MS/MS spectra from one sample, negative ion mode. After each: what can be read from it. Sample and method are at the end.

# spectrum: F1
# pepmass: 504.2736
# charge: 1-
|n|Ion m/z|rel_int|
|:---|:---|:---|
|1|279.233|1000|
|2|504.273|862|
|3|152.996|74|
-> Likely formula C24H44NO8P ([M-H]-, ion C24H43NO8P-). Estimated probability 0.99.
Structure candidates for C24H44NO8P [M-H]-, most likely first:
  CCCCCC=CCC=CCCCCCCCC(=O)OCC(O)COP(=O)(O)OCCNC=O (in silico): 0.18
  CCCCC=CCC=CCCCCCCCC(=O)NCCOP(=O)(O)OCC(O)COC(C)=O: 0.06
  none of these: 0.76
Peak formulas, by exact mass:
  152.996: C3H6O5P-
  279.233: C18H31O2-
  504.273: C24H43NO8P- precursor

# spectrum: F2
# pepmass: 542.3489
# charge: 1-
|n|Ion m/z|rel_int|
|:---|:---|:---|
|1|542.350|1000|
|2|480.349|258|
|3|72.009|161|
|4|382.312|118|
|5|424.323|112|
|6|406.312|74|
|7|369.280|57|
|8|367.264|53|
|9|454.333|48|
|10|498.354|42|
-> Likely formula C32H49NO6 ([M-H]-, ion C32H48NO6-). Estimated probability 0.92.
Structure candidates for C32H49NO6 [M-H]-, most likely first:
  C=C(C)C1CCC2(C(=O)O)CCC3(C)C(CCC4C5(C)CCC(O)C(C)(C(=O)NCC(=O)O)C5CCC43C)C12: 0.19
  C=C(C)C1CCC2(C(=O)NCC(=O)O)CCC3(C)C(CCC4C5(C)CCC(O)C(C)(C(=O)O)C5CCC43C)C12: 0.04
  none of these: 0.77
Peak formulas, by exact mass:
  72.009: C2H2NO2-
  367.264: C25H35O2-
  369.280: C25H37O2-
  382.312: C26H40NO-
  406.312: C28H40NO-
  424.323: C28H42NO2-
  454.333: C29H44NO3- (loss of C3H4O3)
  480.349: C31H46NO3- (loss of CH2O3)
  542.350: C32H48NO6- precursor

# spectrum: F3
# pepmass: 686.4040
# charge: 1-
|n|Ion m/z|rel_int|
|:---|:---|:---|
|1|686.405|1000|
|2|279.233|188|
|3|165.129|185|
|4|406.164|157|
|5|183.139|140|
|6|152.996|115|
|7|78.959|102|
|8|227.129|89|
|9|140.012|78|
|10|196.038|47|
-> The ion is C35H61NO10P-. Likely class: Glycerophospholipids. Estimated probability 1.00.
Peak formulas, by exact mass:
  78.959: O3P-
  140.012: C2H7NO4P-
  152.996: C3H6O5P-
  165.129: C11H17O-
  183.139: C11H19O2-
  196.038: C5H11NO5P-
  227.129: C12H19O4-
  279.233: C18H31O2-
  406.164: C17H29NO8P-
  686.405: C35H61NO10P- precursor

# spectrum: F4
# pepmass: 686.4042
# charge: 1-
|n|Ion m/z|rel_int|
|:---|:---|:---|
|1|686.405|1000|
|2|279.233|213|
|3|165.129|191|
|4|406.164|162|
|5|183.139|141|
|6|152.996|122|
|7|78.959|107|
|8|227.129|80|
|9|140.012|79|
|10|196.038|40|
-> The ion is C35H61NO10P-. Estimated probability 1.00.
Peak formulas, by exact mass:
  78.959: O3P-
  140.012: C2H7NO4P-
  152.996: C3H6O5P-
  165.129: C11H17O-
  183.139: C11H19O2-
  196.038: C5H11NO5P-
  227.129: C12H19O4-
  279.233: C18H31O2-
  406.164: C17H29NO8P-
  686.405: C35H61NO10P- precursor

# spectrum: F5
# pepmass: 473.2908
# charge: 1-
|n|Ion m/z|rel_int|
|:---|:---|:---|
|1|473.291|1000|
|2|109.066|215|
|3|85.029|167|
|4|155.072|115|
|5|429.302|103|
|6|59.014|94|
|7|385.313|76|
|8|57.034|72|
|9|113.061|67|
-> The ion is C28H41O6-. Likely class: Organooxygen compounds. Estimated probability 1.00.
Peak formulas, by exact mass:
  57.034: C3H5O-
  59.014: C2H3O2-
  85.029: C4H5O2-
  109.066: C7H9O-
  113.061: C6H9O2-
  155.072: C8H11O3-
  429.302: C27H41O4- (loss of CO2)
  473.291: C28H41O6- precursor

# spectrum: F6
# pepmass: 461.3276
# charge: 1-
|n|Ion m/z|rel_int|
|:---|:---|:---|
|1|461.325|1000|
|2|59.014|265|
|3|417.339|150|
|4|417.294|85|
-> The ion is C28H45O5-. Estimated probability 0.97.
Peak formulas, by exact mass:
  59.014: C2H3O2-
  461.325: C28H45O5- precursor

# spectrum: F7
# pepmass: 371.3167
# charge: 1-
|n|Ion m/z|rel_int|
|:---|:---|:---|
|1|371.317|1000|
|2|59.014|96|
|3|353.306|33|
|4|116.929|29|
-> The ion is C22H43O4-. Estimated probability 0.99.
Peak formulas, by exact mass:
  59.014: C2H3O2-
  353.306: C22H41O3- (loss of H2O)
  371.317: C22H43O4- precursor

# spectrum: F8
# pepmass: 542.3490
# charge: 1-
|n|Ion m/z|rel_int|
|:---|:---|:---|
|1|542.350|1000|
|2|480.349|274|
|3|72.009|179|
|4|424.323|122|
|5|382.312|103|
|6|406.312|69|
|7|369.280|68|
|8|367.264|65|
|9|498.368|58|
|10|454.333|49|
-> Likely formula C32H49NO6 ([M-H]-, ion C32H48NO6-). Estimated probability 0.91.
Structure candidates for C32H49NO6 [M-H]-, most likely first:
  C=C(C)C1CCC2(C(=O)O)CCC3(C)C(CCC4C5(C)CCC(O)C(C)(C(=O)NCC(=O)O)C5CCC43C)C12: 0.19
  C=C(C)C1CCC2(C(=O)NCC(=O)O)CCC3(C)C(CCC4C5(C)CCC(O)C(C)(C(=O)O)C5CCC43C)C12: 0.04
  none of these: 0.77
Peak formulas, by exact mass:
  72.009: C2H2NO2-
  367.264: C25H35O2-
  369.280: C25H37O2-
  382.312: C26H40NO-
  406.312: C28H40NO-
  424.323: C28H42NO2-
  454.333: C29H44NO3- (loss of C3H4O3)
  480.349: C31H46NO3- (loss of CH2O3)
  542.350: C32H48NO6- precursor

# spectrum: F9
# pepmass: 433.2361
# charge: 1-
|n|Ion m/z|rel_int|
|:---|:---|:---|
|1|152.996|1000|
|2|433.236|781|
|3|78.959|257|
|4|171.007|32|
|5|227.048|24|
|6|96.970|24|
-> Likely formula C21H39O7P ([M-H]-, ion C21H38O7P-). Likely class: Glycerophospholipids. Estimated probability 1.00.
Peak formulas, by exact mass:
  78.959: O3P-
  152.996: C3H6O5P-
  433.236: C21H38O7P- precursor

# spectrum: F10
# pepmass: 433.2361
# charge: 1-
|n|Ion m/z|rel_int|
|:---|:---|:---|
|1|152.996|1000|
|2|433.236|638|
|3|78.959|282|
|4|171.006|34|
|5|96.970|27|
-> Likely formula C21H39O7P ([M-H]-, ion C21H38O7P-). Estimated probability 1.00.
Peak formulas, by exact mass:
  78.959: O3P-
  152.996: C3H6O5P-
  433.236: C21H38O7P- precursor

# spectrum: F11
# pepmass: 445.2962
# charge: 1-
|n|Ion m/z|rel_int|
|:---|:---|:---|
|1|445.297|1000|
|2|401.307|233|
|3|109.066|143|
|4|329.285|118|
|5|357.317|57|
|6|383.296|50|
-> Likely formula C27H42O5 ([M-H]-, ion C27H41O5-). Estimated probability 0.99.
Structure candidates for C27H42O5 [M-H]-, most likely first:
  CC(C)CCCC(C)C1CCC2C(C(=O)O)C(C3(C)CCC(=O)C=C3C(=O)O)CCC12C: 0.31
  none of these: 0.69
Peak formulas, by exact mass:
  109.066: C7H9O-
  329.285: C23H37O-
  357.317: C25H41O- (loss of C2O4)
  383.296: C26H39O2- (loss of CH2O3)
  401.307: C26H41O3- (loss of CO2)
  445.297: C27H41O5- precursor

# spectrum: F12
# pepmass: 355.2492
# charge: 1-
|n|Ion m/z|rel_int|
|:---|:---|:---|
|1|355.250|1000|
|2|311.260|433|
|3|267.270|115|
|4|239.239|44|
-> Likely formula C20H36O5 ([M-H]-, ion C20H35O5-). Estimated probability 0.99.
Peak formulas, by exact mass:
  239.239: C16H31O-
  267.270: C18H35O- (loss of C2O4)
  311.260: C19H35O3- (loss of CO2)
  355.250: C20H35O5- precursor
